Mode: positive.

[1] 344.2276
> 20 %:
87.0441 [C4H7O2+], 89.0597 [C4H9O2+], 133.0859, 327.2011 [C14H31O8+ (NH3 lost)]
≤ 20 %:
70.0655, 72.0812, 84.9598, 86.0965, 103.0389 [C4H7O3+], 116.0705, 131.0702 [C6H11O3+], 175.0965 [C8H15O4+], 177.1120 [C8H17O4+], 232.9284, 250.9394, 263.1485 [C12H23O6+ (C2H11NO2 lost)]
[M+NH4]+ of C14H30O8: heptaethylene glycol, OCCOCCOCCOCCOCCOCCOCCO, or an isomer much like it. (p = 0.98). tR 0.9 min.
Ranked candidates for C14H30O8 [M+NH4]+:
heptaethylene glycol, OCCOCCOCCOCCOCCOCCOCCO (0.41)
not listed (0.59)

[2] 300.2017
> 20 %:
87.0441 [C4H7O2+], 89.0597 [C4H9O2+ (piece *CCOCCO)], 133.0859, 283.1747 [C12H27O7+ (NH3 lost)]
≤ 20 %:
70.0654, 71.0494 [C4H7O+], 81.0699, 86.0966, 88.0474, 103.0389 [C4H7O3+], 116.0706, 131.0706 [C6H11O3+], 177.1123, 187.1076, 195.1230 [C8H19O5+ (piece *OCCOCCOCCOCCO)], 204.9333, 230.9298, 239.1494, 248.9396, 265.1649 [C12H25O6+ (H2O + NH3 lost)]
C12H26O7, seen as [M+NH4]+; assigned to Hexaethylene glycol, OCCOCCOCCOCCOCCOCCO. (p = 0.90). tR 0.9 min.
Ranked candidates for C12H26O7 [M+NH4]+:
Hexaethylene glycol, OCCOCCOCCOCCOCCOCCO (0.90)
not listed (0.10)

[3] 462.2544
> 20 %:
89.0597 [C4H9O2+], 133.0859, 283.1747 [C12H27O7+]
≤ 20 %:
177.1121 [C8H17O4+], 195.1223, 239.1487, 284.1778
Likely formula C18H36O12 ([M+NH4]+, ion C18H40NO12+). (p = 0.98). tR 1.0 min.
Ranked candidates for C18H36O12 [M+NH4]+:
OCCOCCOCCOCCOCCOCCOC1OC(CO)C(O)C(O)C1O (in silico) (0.20)
not listed (0.80)

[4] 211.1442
> 20 %:
148.1120 [C10H14N+ (CH5NO2 lost)], 175.1230 [C11H15N2+ (2 H2O lost)], 211.1441 [C11H19N2O2+ precursor]
≤ 20 %:
56.9652, 59.0496 [C3H7O+], 70.0654 [C4H8N+], 84.0808 [C5H10N+], 84.9598, 86.0965 [C5H12N+], 87.0441 [C4H7O2+], 89.0597, 98.0599 [C5H8NO+], 103.0750 [C5H11O2+], 133.0861, 150.0913 [C9H12NO+ (C2H7NO lost)], 161.9581, 164.1070 [C10H14NO+ (CH5NO lost)], 182.9963, 189.0446, 194.1173 [C11H16NO2+ (NH3 lost)], 195.1226, 201.0067
The ion is C11H19N2O2+. (p = 1.00). tR 1.0 min.

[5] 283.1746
> 20 %:
89.0597 [C4H9O2+], 133.0858
≤ 20 %:
55.0547, 57.0703, 69.0701, 71.0857, 81.0700, 83.0855, 84.9597, 85.1012, 87.0442 [C4H7O2+], 93.0700, 95.0854, 97.1012, 107.0855, 121.1009, 135.1166, 149.1326, 163.1478, 177.1122 [C8H17O4+], 239.1485 [C10H23O6+ (C2H4O lost)], 247.2415
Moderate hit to Hexaethylene glycol, OCCOCCOCCOCCOCCOCCO; C12H26O7 as [M+H]+. The formula is firmer than the structure. tR 1.0 min.

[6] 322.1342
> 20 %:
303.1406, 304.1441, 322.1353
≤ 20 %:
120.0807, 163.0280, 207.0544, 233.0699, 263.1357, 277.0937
Not annotated. tR 1.2 min.

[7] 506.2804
> 20 %:
89.0597 [C4H9O2+], 133.0858, 327.2009 [C14H31O8+]
≤ 20 %:
87.0441, 177.1121 [C8H17O4+], 283.1747, 328.2039
Likely formula C20H40O13 ([M+NH4]+, ion C20H44NO13+). (p = 0.96). tR 1.5 min.
Ranked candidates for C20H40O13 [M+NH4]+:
OCCOCCOCCOCCOCCOCCOCCOC1OC(CO)C(O)C(O)C1O (in silico) (0.20)
not listed (0.80)

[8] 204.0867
> 20 %:
60.0448 [C2H6NO+], 84.0444 [C4H6NO+], 84.9597, 126.0548 [C6H8NO2+ (C2H6O3 lost)], 138.0548 [C7H8NO2+ (CH6O3 lost)], 144.0653 [C6H10NO3+ (C2H4O2 lost)]
≤ 20 %:
56.9652, 69.0702 [C5H9+], 70.0653 [C4H8N+], 86.0965 [C5H12N+], 87.0441 [C4H7O2+], 95.0490 [C6H7O+], 96.0443 [C5H6NO+], 97.0282 [C5H5O2+], 98.0599 [C5H8NO+], 127.0388 [C6H7O3+ (C2H7NO2 lost)], 146.0600, 162.0756 [C6H12NO4+ (C2H2O lost)], 185.1373, 186.0760 [C8H12NO4+ (H2O lost)], 188.0705, 204.0854 [C8H14NO5+ precursor]
The ion is C8H14NO5+. Class: Organooxygen compounds. (p = 1.00). tR 1.5 min.

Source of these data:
Organism: Homo sapiens
MS platform: Q Exactive
Study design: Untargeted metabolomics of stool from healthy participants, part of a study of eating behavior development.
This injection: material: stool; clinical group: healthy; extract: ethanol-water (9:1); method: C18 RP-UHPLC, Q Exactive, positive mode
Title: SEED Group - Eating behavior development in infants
